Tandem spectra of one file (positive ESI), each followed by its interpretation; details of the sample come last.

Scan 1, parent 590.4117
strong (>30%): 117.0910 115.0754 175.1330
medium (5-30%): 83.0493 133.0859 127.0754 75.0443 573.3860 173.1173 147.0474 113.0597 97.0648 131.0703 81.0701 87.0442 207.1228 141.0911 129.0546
Ion C27H60NO12+, likely [M+NH4]+ of C27H56O12; structure open. Confidence 0.98. tR 6.4 min.
Peaks: 573.3860 C27H57O12+ loss of NH3; 207.1228 C9H19O5+; 175.1330 C9H19O3+; 173.1173 C9H17O3+; 141.0911 C8H13O2+; 133.0859 C6H13O3+; 131.0703 C6H11O3+; 129.0546 C6H9O3+; 127.0754 C7H11O2+; 117.0910 C6H13O2+; 115.0754 C6H11O2+; 113.0597 C6H9O2+; 97.0648 C6H9O+; 87.0442 C4H7O2+; 83.0493 C5H7O+; 81.0701 C6H9+; 75.0443 C3H7O2+

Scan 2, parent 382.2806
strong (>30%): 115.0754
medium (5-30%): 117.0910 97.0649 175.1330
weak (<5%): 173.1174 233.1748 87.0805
Ion C18H40NO7+, likely [M+NH4]+ of C18H36O7; structure open. Likely class: Organooxygen compounds. Confidence 0.99. tR 6.4 min.
Structure candidates for C18H36O7 [M+NH4]+, most likely first: 0.07 CC(O)COC(C)COC(C)COC(C)COC(C)COCC1CO1 (in silico); 0.04 CC(O)COC(C)COCC(C)OCC(C)OCC1COC(C)(C)O1; 0.03 CC(=O)COCC(C)OCC(C)OCC(C)OCC(C)OCC(C)O (in silico); 0.86 not listed
Peaks: 175.1330 C9H19O3+; 173.1174 C9H17O3+; 117.0910 C6H13O2+; 115.0754 C6H11O2+; 97.0649 C6H9O+

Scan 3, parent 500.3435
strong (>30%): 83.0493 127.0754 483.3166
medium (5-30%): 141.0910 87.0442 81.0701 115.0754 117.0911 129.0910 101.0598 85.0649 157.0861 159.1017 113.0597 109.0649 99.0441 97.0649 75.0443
Ion C23H50NO10+, likely [M+NH4]+ of C23H46O10; structure open. Confidence 0.92. tR 6.4 min.
Peaks: 483.3166 C23H47O10+ loss of NH3; 159.1017 C8H15O3+; 157.0861 C8H13O3+; 141.0910 C8H13O2+; 129.0910 C7H13O2+; 127.0754 C7H11O2+; 117.0911 C6H13O2+; 115.0754 C6H11O2+; 113.0597 C6H9O2+; 109.0649 C7H9O+; 101.0598 C5H9O2+; 99.0441 C5H7O2+; 97.0649 C6H9O+; 87.0442 C4H7O2+; 85.0649 C5H9O+; 83.0493 C5H7O+; 81.0701 C6H9+; 75.0443 C3H7O2+

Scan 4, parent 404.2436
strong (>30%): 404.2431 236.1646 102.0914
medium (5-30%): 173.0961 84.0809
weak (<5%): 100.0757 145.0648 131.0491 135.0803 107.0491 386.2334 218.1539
Ion C23H34NO5+, likely [M+H]+ of C23H33NO5; structure open. Confidence 1.00. tR 6.5 min.
Structure candidates for C23H33NO5 [M+H]+, most likely first: 0.14 CN(C)CC(O)COc1ccc(C(C)(C)c2ccc(OCC(O)CO)cc2)cc1 (in silico); 0.07 CCNCC(O)COc1ccc(C(C)(C)c2ccc(OCC(O)CO)cc2)cc1 (in silico); 0.79 not listed
Peaks: 404.2431 C23H34NO5+ precursor; 236.1646 C14H22NO2+; 173.0961 C12H13O+; 145.0648 C10H9O+; 102.0914 C5H12NO+; 100.0757 C5H10NO+; 84.0809 C5H10N+

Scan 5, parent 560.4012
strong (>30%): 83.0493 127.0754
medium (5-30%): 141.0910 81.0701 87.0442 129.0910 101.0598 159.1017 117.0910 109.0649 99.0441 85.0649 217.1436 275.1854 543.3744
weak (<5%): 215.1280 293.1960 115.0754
Ion C26H58NO11+, likely [M+NH4]+ of C26H54O11; structure open. Confidence 0.96. tR 6.6 min.
Peaks: 543.3744 C26H55O11+ loss of NH3; 293.1960 C14H29O6+; 275.1854 C14H27O5+; 217.1436 C11H21O4+; 215.1280 C11H19O4+; 159.1017 C8H15O3+; 141.0910 C8H13O2+; 129.0910 C7H13O2+; 127.0754 C7H11O2+; 117.0910 C6H13O2+; 115.0754 C6H11O2+; 109.0649 C7H9O+; 101.0598 C5H9O2+; 99.0441 C5H7O2+; 87.0442 C4H7O2+; 85.0649 C5H9O+; 83.0493 C5H7O+; 81.0701 C6H9+

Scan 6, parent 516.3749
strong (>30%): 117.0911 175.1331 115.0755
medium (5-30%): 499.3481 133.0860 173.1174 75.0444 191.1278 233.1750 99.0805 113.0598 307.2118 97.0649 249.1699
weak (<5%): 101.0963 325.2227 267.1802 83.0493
Ion C24H54NO10+, likely [M+NH4]+ of C24H50O10; structure open. Confidence 0.97. tR 6.7 min.
Peaks: 499.3481 C24H51O10+ loss of NH3; 249.1699 C12H25O5+; 233.1750 C12H25O4+; 191.1278 C9H19O4+; 175.1331 C9H19O3+; 173.1174 C9H17O3+; 133.0860 C6H13O3+; 117.0911 C6H13O2+; 115.0755 C6H11O2+; 113.0598 C6H9O2+; 99.0805 C6H11O+; 97.0649 C6H9O+; 75.0444 C3H7O2+

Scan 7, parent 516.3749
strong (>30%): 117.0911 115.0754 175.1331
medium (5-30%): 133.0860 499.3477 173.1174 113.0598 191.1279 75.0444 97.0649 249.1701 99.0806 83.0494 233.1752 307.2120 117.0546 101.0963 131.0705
Ion C24H54NO10+, likely [M+NH4]+ of C24H50O10; structure open. Confidence 0.97. tR 6.8 min.
Peaks: 499.3477 C24H51O10+ loss of NH3; 249.1701 C12H25O5+; 233.1752 C12H25O4+; 191.1279 C9H19O4+; 175.1331 C9H19O3+; 173.1174 C9H17O3+; 133.0860 C6H13O3+; 131.0705 C6H11O3+; 117.0911 C6H13O2+; 117.0546 C5H9O3+; 115.0754 C6H11O2+; 113.0598 C6H9O2+; 101.0963 C6H13O+; 99.0806 C6H11O+; 97.0649 C6H9O+; 83.0494 C5H7O+; 75.0444 C3H7O2+

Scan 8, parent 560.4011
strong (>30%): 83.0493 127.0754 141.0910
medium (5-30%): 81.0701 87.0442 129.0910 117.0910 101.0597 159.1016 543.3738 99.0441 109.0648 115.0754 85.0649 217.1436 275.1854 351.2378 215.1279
Ion C26H58NO11+, likely [M+NH4]+ of C26H54O11; structure open. Confidence 0.96. tR 6.8 min.
Peaks: 543.3738 C26H55O11+ loss of NH3; 275.1854 C14H27O5+; 217.1436 C11H21O4+; 215.1279 C11H19O4+; 159.1016 C8H15O3+; 141.0910 C8H13O2+; 129.0910 C7H13O2+; 127.0754 C7H11O2+; 117.0910 C6H13O2+; 115.0754 C6H11O2+; 109.0648 C7H9O+; 101.0597 C5H9O2+; 99.0441 C5H7O2+; 87.0442 C4H7O2+; 85.0649 C5H9O+; 83.0493 C5H7O+; 81.0701 C6H9+

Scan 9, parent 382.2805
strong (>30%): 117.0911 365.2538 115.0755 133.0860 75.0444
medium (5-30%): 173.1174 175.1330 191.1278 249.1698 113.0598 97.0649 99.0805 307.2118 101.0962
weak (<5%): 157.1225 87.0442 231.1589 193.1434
Ion C18H40NO7+, likely [M+NH4]+ of C18H36O7; structure open. Confidence 0.99. tR 6.8 min.
Peaks: 365.2538 C18H37O7+ loss of NH3; 307.2118 C15H31O6+ loss of C3H9NO; 249.1698 C12H25O5+; 191.1278 C9H19O4+; 175.1330 C9H19O3+; 173.1174 C9H17O3+; 157.1225 C9H17O2+; 133.0860 C6H13O3+; 117.0911 C6H13O2+; 115.0755 C6H11O2+; 113.0598 C6H9O2+; 101.0962 C6H13O+; 99.0805 C6H11O+; 97.0649 C6H9O+; 87.0442 C4H7O2+; 75.0444 C3H7O2+

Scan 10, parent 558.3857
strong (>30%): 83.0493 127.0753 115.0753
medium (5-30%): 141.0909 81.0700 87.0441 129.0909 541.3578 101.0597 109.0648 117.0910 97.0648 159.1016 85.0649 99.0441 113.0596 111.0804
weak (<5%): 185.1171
Ion C26H56NO11+, likely [M+NH4]+ of C26H52O11; structure open. Confidence 0.95. tR 6.9 min.
Peaks: 541.3578 C26H53O11+ loss of NH3; 185.1171 C10H17O3+; 159.1016 C8H15O3+; 141.0909 C8H13O2+; 129.0909 C7H13O2+; 127.0753 C7H11O2+; 117.0910 C6H13O2+; 115.0753 C6H11O2+; 113.0596 C6H9O2+; 111.0804 C7H11O+; 109.0648 C7H9O+; 101.0597 C5H9O2+; 99.0441 C5H7O2+; 97.0648 C6H9O+; 87.0441 C4H7O2+; 85.0649 C5H9O+; 83.0493 C5H7O+; 81.0700 C6H9+

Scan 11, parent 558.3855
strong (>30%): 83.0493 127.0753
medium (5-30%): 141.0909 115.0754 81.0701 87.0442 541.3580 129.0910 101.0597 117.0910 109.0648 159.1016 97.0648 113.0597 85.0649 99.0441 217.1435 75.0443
Ion C26H56NO11+, likely [M+NH4]+ of C26H52O11; structure open. Confidence 0.95. tR 7.0 min.
Peaks: 541.3580 C26H53O11+ loss of NH3; 217.1435 C11H21O4+; 159.1016 C8H15O3+; 141.0909 C8H13O2+; 129.0910 C7H13O2+; 127.0753 C7H11O2+; 117.0910 C6H13O2+; 115.0754 C6H11O2+; 113.0597 C6H9O2+; 109.0648 C7H9O+; 101.0597 C5H9O2+; 99.0441 C5H7O2+; 97.0648 C6H9O+; 87.0442 C4H7O2+; 85.0649 C5H9O+; 83.0493 C5H7O+; 81.0701 C6H9+; 75.0443 C3H7O2+

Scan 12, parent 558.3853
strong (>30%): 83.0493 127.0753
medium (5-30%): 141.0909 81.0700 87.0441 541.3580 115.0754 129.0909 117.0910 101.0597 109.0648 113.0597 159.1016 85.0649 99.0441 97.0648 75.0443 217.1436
Ion C26H56NO11+, likely [M+NH4]+ of C26H52O11; structure open. Confidence 0.95. tR 7.1 min.
Peaks: 541.3580 C26H53O11+ loss of NH3; 217.1436 C11H21O4+; 159.1016 C8H15O3+; 141.0909 C8H13O2+; 129.0909 C7H13O2+; 127.0753 C7H11O2+; 117.0910 C6H13O2+; 115.0754 C6H11O2+; 113.0597 C6H9O2+; 109.0648 C7H9O+; 101.0597 C5H9O2+; 99.0441 C5H7O2+; 97.0648 C6H9O+; 87.0441 C4H7O2+; 85.0649 C5H9O+; 83.0493 C5H7O+; 81.0700 C6H9+; 75.0443 C3H7O2+

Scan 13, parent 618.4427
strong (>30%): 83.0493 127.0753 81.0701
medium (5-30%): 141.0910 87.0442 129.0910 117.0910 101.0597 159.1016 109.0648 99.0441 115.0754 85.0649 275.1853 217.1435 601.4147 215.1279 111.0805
Ion C29H64NO12+, likely [M+NH4]+ of C29H60O12; structure open. Confidence 0.95. tR 7.2 min.
Peaks: 601.4147 C29H61O12+ loss of NH3; 275.1853 C14H27O5+; 217.1435 C11H21O4+; 215.1279 C11H19O4+; 159.1016 C8H15O3+; 141.0910 C8H13O2+; 129.0910 C7H13O2+; 127.0753 C7H11O2+; 117.0910 C6H13O2+; 115.0754 C6H11O2+; 111.0805 C7H11O+; 109.0648 C7H9O+; 101.0597 C5H9O2+; 99.0441 C5H7O2+; 87.0442 C4H7O2+; 85.0649 C5H9O+; 83.0493 C5H7O+; 81.0701 C6H9+

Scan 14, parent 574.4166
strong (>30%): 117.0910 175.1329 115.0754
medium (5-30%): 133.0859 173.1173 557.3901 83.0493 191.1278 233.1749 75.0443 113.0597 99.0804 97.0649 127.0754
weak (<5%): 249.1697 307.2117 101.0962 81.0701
Ion C27H60NO11+, likely [M+NH4]+ of C27H56O11; structure open. Confidence 0.94. tR 7.2 min.
Peaks: 557.3901 C27H57O11+ loss of NH3; 307.2117 C15H31O6+; 249.1697 C12H25O5+; 233.1749 C12H25O4+; 191.1278 C9H19O4+; 175.1329 C9H19O3+; 173.1173 C9H17O3+; 133.0859 C6H13O3+; 127.0754 C7H11O2+; 117.0910 C6H13O2+; 115.0754 C6H11O2+; 113.0597 C6H9O2+; 101.0962 C6H13O+; 99.0804 C6H11O+; 97.0649 C6H9O+; 83.0493 C5H7O+; 75.0443 C3H7O2+

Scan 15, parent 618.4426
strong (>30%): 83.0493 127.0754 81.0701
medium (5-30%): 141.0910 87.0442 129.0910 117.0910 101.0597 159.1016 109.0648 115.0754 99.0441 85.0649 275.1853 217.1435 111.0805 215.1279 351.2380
Ion C29H64NO12+, likely [M+NH4]+ of C29H60O12; structure open. Confidence 0.95. tR 7.3 min.
Peaks: 275.1853 C14H27O5+; 217.1435 C11H21O4+; 215.1279 C11H19O4+; 159.1016 C8H15O3+; 141.0910 C8H13O2+; 129.0910 C7H13O2+; 127.0754 C7H11O2+; 117.0910 C6H13O2+; 115.0754 C6H11O2+; 111.0805 C7H11O+; 109.0648 C7H9O+; 101.0597 C5H9O2+; 99.0441 C5H7O2+; 87.0442 C4H7O2+; 85.0649 C5H9O+; 83.0493 C5H7O+; 81.0701 C6H9+

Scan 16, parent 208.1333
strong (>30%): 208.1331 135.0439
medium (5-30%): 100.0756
The ion is C12H18NO2+. Likely class: Benzene and substituted derivatives. Confidence 1.00. tR 7.3 min.
Peaks: 208.1331 C12H18NO2+ precursor; 135.0439 C8H7O2+ loss of C4H11N; 100.0756 C5H10NO+

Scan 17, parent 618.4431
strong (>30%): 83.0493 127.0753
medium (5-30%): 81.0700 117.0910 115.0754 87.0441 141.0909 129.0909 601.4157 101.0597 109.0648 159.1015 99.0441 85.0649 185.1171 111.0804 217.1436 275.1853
Ion C29H64NO12+, likely [M+NH4]+ of C29H60O12; structure open. Confidence 0.95. tR 7.5 min.
Peaks: 601.4157 C29H61O12+ loss of NH3; 275.1853 C14H27O5+; 217.1436 C11H21O4+; 185.1171 C10H17O3+; 159.1015 C8H15O3+; 141.0909 C8H13O2+; 129.0909 C7H13O2+; 127.0753 C7H11O2+; 117.0910 C6H13O2+; 115.0754 C6H11O2+; 111.0804 C7H11O+; 109.0648 C7H9O+; 101.0597 C5H9O2+; 99.0441 C5H7O2+; 87.0441 C4H7O2+; 85.0649 C5H9O+; 83.0493 C5H7O+; 81.0700 C6H9+

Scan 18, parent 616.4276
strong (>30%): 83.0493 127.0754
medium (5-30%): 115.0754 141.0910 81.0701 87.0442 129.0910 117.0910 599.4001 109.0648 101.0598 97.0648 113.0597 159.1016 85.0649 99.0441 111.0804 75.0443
Ion C29H62NO12+, likely [M+NH4]+ of C29H58O12; structure open. Confidence 0.95. tR 7.6 min.
Peaks: 599.4001 C29H59O12+ loss of NH3; 159.1016 C8H15O3+; 141.0910 C8H13O2+; 129.0910 C7H13O2+; 127.0754 C7H11O2+; 117.0910 C6H13O2+; 115.0754 C6H11O2+; 113.0597 C6H9O2+; 111.0804 C7H11O+; 109.0648 C7H9O+; 101.0598 C5H9O2+; 99.0441 C5H7O2+; 97.0648 C6H9O+; 87.0442 C4H7O2+; 85.0649 C5H9O+; 83.0493 C5H7O+; 81.0701 C6H9+; 75.0443 C3H7O2+

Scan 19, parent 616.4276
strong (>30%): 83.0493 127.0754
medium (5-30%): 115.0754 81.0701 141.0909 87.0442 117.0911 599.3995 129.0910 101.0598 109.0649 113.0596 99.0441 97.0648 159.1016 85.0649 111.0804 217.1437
Ion C29H62NO12+, likely [M+NH4]+ of C29H58O12; structure open. Confidence 0.95. tR 7.7 min.
Peaks: 599.3995 C29H59O12+ loss of NH3; 217.1437 C11H21O4+; 159.1016 C8H15O3+; 141.0909 C8H13O2+; 129.0910 C7H13O2+; 127.0754 C7H11O2+; 117.0911 C6H13O2+; 115.0754 C6H11O2+; 113.0596 C6H9O2+; 111.0804 C7H11O+; 109.0649 C7H9O+; 101.0598 C5H9O2+; 99.0441 C5H7O2+; 97.0648 C6H9O+; 87.0442 C4H7O2+; 85.0649 C5H9O+; 83.0493 C5H7O+; 81.0701 C6H9+

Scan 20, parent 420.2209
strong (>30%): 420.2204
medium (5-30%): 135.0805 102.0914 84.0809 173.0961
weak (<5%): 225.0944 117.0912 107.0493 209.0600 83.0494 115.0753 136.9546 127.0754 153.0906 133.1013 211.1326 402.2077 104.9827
Ion C23H34NO4S+, likely [M+H]+ of C23H33NO4S; structure open. Likely class: Benzene and substituted derivatives. Confidence 0.76. tR 7.7 min.
Peaks: 420.2204 C23H34NO4S+ precursor; 225.0944 C12H17O2S+; 209.0600 C14H9O2+; 173.0961 C12H13O+; 153.0906 C9H13O2+; 135.0805 C9H11O+; 127.0754 C7H11O2+; 117.0912 C6H13O2+; 115.0753 C6H11O2+; 107.0493 C7H7O+; 102.0914 C5H12NO+; 84.0809 C5H10N+; 83.0494 C5H7O+

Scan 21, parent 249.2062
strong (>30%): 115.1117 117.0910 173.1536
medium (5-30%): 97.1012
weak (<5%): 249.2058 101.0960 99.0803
The ion is C13H29O4+. Likely class: Organooxygen compounds. Confidence 1.00. tR 8.0 min.
Peaks: 249.2058 C13H29O4+ precursor; 173.1536 C10H21O2+ loss of C3H8O2; 117.0910 C6H13O2+; 115.1117 C7H15O+; 101.0960 C6H13O+; 97.1012 C7H13+

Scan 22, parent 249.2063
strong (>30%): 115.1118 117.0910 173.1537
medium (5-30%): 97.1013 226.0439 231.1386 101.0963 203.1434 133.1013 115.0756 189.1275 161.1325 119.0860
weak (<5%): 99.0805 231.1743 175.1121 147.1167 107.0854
Ion C13H29O4+, likely [M+H]+ of C13H28O4; structure open. Likely class: Organooxygen compounds. Confidence 0.99. tR 8.1 min.
Peaks: 173.1537 C10H21O2+ loss of C3H8O2; 161.1325 C12H17+ loss of CH12O4; 147.1167 C11H15+; 133.1013 C10H13+; 119.0860 C9H11+; 117.0910 C6H13O2+; 115.1118 C7H15O+; 115.0756 C6H11O2+; 107.0854 C8H11+; 101.0963 C6H13O+; 99.0805 C6H11O+; 97.1013 C7H13+

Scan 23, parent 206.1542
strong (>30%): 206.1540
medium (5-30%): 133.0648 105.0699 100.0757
Ion C13H20NO+, likely [M+H]+ of C13H19NO; structure open. Likely class: Benzene and substituted derivatives. Confidence 0.95. tR 8.3 min.
Peaks: 206.1540 C13H20NO+ precursor; 133.0648 C9H9O+ loss of C4H11N; 105.0699 C8H9+; 100.0757 C5H10NO+

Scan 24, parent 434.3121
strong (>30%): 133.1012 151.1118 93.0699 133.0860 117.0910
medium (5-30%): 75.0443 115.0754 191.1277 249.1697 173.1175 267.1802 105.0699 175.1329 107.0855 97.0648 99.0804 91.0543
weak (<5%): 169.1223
Ion C22H44NO7+, likely [M+NH4]+ of C22H40O7; structure open. Confidence 0.99. tR 8.7 min.
Peaks: 267.1802 C12H27O6+; 249.1697 C12H25O5+; 191.1277 C9H19O4+; 175.1329 C9H19O3+; 173.1175 C9H17O3+; 169.1223 C10H17O2+; 151.1118 C10H15O+; 133.1012 C10H13+; 133.0860 C6H13O3+; 117.0910 C6H13O2+; 115.0754 C6H11O2+; 107.0855 C8H11+; 105.0699 C8H9+; 99.0804 C6H11O+; 97.0648 C6H9O+; 93.0699 C7H9+; 91.0543 C7H7+; 75.0443 C3H7O2+

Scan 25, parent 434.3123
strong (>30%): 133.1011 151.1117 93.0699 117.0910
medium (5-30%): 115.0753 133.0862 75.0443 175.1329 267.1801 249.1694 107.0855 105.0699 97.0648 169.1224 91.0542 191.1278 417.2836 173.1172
Ion C22H44NO7+, likely [M+NH4]+ of C22H40O7; structure open. Confidence 0.99. tR 8.9 min.
Peaks: 417.2836 C22H41O7+ loss of NH3; 267.1801 C12H27O6+; 249.1694 C12H25O5+; 191.1278 C9H19O4+; 175.1329 C9H19O3+; 173.1172 C9H17O3+; 169.1224 C10H17O2+; 151.1117 C10H15O+; 133.1011 C10H13+; 133.0862 C6H13O3+; 117.0910 C6H13O2+; 115.0753 C6H11O2+; 107.0855 C8H11+; 105.0699 C8H9+; 97.0648 C6H9O+; 93.0699 C7H9+; 91.0542 C7H7+; 75.0443 C3H7O2+

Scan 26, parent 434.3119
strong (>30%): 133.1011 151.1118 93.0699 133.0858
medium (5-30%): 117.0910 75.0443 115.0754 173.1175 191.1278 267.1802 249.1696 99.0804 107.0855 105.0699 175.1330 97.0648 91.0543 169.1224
Ion C22H44NO7+, likely [M+NH4]+ of C22H40O7; structure open. Confidence 0.99. tR 9.0 min.
Peaks: 267.1802 C12H27O6+; 249.1696 C12H25O5+; 191.1278 C9H19O4+; 175.1330 C9H19O3+; 173.1175 C9H17O3+; 169.1224 C10H17O2+; 151.1118 C10H15O+; 133.1011 C10H13+; 133.0858 C6H13O3+; 117.0910 C6H13O2+; 115.0754 C6H11O2+; 107.0855 C8H11+; 105.0699 C8H9+; 99.0804 C6H11O+; 97.0648 C6H9O+; 93.0699 C7H9+; 91.0543 C7H7+; 75.0443 C3H7O2+

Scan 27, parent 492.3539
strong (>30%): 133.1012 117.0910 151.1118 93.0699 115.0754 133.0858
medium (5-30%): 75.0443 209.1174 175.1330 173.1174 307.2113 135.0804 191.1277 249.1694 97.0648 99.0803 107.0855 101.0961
Ion C25H50NO8+, likely [M+NH4]+ of C25H46O8; structure open. Confidence 0.93. tR 9.4 min.
Peaks: 307.2113 C15H31O6+; 249.1694 C12H25O5+; 209.1174 C12H17O3+; 191.1277 C9H19O4+; 175.1330 C9H19O3+; 173.1174 C9H17O3+; 151.1118 C10H15O+; 135.0804 C9H11O+; 133.1012 C10H13+; 133.0858 C6H13O3+; 117.0910 C6H13O2+; 115.0754 C6H11O2+; 107.0855 C8H11+; 101.0961 C6H13O+; 99.0803 C6H11O+; 97.0648 C6H9O+; 93.0699 C7H9+; 75.0443 C3H7O2+

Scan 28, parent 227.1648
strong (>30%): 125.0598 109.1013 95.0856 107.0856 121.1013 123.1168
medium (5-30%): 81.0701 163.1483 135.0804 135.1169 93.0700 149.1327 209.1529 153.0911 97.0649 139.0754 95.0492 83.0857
The ion is C13H23O3+. Confidence 1.00. tR 9.8 min.
Peaks: 209.1529 C13H21O2+ loss of H2O; 163.1483 C12H19+ loss of CH2O2 + H2O; 153.0911 C9H13O2+ loss of C4H10O; 149.1327 C11H17+ loss of C2H6O3; 139.0754 C8H11O2+ loss of C5H12O; 135.1169 C10H15+ loss of C3H8O3; 125.0598 C7H9O2+; 123.1168 C9H15+; 121.1013 C9H13+; 109.1013 C8H13+; 107.0856 C8H11+; 97.0649 C6H9O+; 95.0856 C7H11+; 95.0492 C6H7O+; 93.0700 C7H9+; 83.0857 C6H11+; 81.0701 C6H9+

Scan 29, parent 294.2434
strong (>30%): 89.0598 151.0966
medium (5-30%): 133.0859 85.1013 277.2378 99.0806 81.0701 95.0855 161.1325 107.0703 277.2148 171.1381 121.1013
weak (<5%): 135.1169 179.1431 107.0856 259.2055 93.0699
The ion is C18H32NO2+. Confidence 0.91. tR 10.0 min.
Peaks: 259.2055 C18H27O+ loss of H2O + NH3; 179.1431 C12H19O+; 171.1381 C10H19O2+; 161.1325 C12H17+; 135.1169 C10H15+; 121.1013 C9H13+; 107.0856 C8H11+; 99.0806 C6H11O+; 95.0855 C7H11+; 93.0699 C7H9+; 85.1013 C6H13+; 81.0701 C6H9+

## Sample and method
Source given for the study: environmental samples
MS platform: Q Exactive
Preparation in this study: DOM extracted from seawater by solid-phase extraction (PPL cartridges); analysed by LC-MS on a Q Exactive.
Extract: solid-phase extraction (PPL)
Method: Q Exactive LC-MS
Setting: coral reef
Material: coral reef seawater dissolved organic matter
Study: DOM - Curacao Coral Reef
Tags: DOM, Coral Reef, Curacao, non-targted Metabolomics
